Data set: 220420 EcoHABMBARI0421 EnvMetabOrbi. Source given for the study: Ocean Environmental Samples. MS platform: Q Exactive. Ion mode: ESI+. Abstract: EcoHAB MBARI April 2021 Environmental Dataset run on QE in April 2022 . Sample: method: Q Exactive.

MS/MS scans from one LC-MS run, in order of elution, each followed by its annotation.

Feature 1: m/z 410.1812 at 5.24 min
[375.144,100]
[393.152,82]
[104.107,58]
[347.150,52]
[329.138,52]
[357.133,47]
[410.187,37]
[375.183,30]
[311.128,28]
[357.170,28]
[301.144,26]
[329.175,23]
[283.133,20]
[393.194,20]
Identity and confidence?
Ion formula C20H28NO8+; adduct and structure open.
Assigned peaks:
  m/z 283.133 C18H19O3+
  m/z 301.144 C18H21O4+
  m/z 311.128 C19H19O4+ (loss of CH9NO4)
  m/z 329.138 C19H21O5+ (loss of CH7NO3)
  m/z 347.150 C19H23O6+ (loss of CH5NO2)
  m/z 357.133 C20H21O6+ (loss of 2 H2O + NH3)
  m/z 375.144 C20H23O7+ (loss of H2O + NH3)

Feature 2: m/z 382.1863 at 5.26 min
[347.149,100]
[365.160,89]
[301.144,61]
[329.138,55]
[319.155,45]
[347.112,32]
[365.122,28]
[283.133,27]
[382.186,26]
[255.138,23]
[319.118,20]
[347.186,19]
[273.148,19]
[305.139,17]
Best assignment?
Ion formula C19H28NO7+; adduct and structure open.
Assigned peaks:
  m/z 255.138 C17H19O2+
  m/z 273.148 C17H21O3+
  m/z 283.133 C18H19O3+ (loss of CH9NO4)
  m/z 301.144 C18H21O4+ (loss of CH7NO3)
  m/z 305.139 C17H21O5+ (loss of C2H7NO2)
  m/z 319.118 C17H19O6+ (loss of C2H9NO)
  m/z 319.155 C18H23O5+ (loss of CH5NO2)
  m/z 329.138 C19H21O5+ (loss of 2 H2O + NH3)
  m/z 347.149 C19H23O6+ (loss of H2O + NH3)
  m/z 365.160 C19H25O7+ (loss of NH3)
  m/z 382.186 C19H28NO7+ (precursor)

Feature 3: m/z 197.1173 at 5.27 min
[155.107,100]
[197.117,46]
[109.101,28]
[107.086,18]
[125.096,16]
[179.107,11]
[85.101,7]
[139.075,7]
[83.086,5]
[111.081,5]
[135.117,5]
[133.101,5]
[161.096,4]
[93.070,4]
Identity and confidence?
Ion formula C11H17O3+; adduct and structure open.
Assigned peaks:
  m/z 83.086 C6H11+
  m/z 85.101 C6H13+
  m/z 107.086 C8H11+ (loss of C3H6O3)
  m/z 109.101 C8H13+ (loss of C3H4O3)
  m/z 111.081 C7H11O+ (loss of C4H6O2)
  m/z 125.096 C8H13O+ (loss of C3H4O2)
  m/z 133.101 C10H13+ (loss of CH2O2 + H2O)
  m/z 135.117 C10H15+ (loss of CH2O3)
  m/z 139.075 C8H11O2+ (loss of C3H6O)
  m/z 155.107 C9H15O2+ (loss of C2H2O)
  m/z 161.096 C11H13O+ (loss of 2 H2O)
  m/z 179.107 C11H15O2+ (loss of H2O)
  m/z 197.117 C11H17O3+ (precursor)

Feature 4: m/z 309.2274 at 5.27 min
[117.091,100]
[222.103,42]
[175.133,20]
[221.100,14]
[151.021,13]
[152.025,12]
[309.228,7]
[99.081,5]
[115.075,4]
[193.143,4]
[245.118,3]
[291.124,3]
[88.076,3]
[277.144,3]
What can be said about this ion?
Ion C15H33O6+, likely [M+H]+ of C15H32O6; structure open.
Assigned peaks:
  m/z 99.081 C6H11O+
  m/z 115.075 C6H11O2+
  m/z 117.091 C6H13O2+
  m/z 175.133 C9H19O3+
  m/z 193.143 C9H21O4+
  m/z 309.228 C15H33O6+ (precursor)

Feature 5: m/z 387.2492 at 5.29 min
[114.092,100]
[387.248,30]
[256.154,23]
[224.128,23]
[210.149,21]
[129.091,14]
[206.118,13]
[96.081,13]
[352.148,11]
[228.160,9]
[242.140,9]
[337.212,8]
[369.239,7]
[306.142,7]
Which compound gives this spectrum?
Ion C19H35N2O6+, likely [M+H]+ of C19H34N2O6; structure open.
Assigned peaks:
  m/z 96.081 C6H10N+
  m/z 114.092 C6H12NO+
  m/z 129.091 C7H13O2+
  m/z 206.118 C12H16NO2+
  m/z 210.149 C12H20NO2+
  m/z 224.128 C12H18NO3+
  m/z 228.160 C12H22NO3+
  m/z 256.154 C13H22NO4+
  m/z 337.212 C18H29N2O4+ (loss of CH6O2)
  m/z 369.239 C19H33N2O5+ (loss of H2O)
  m/z 387.248 C19H35N2O6+ (precursor)
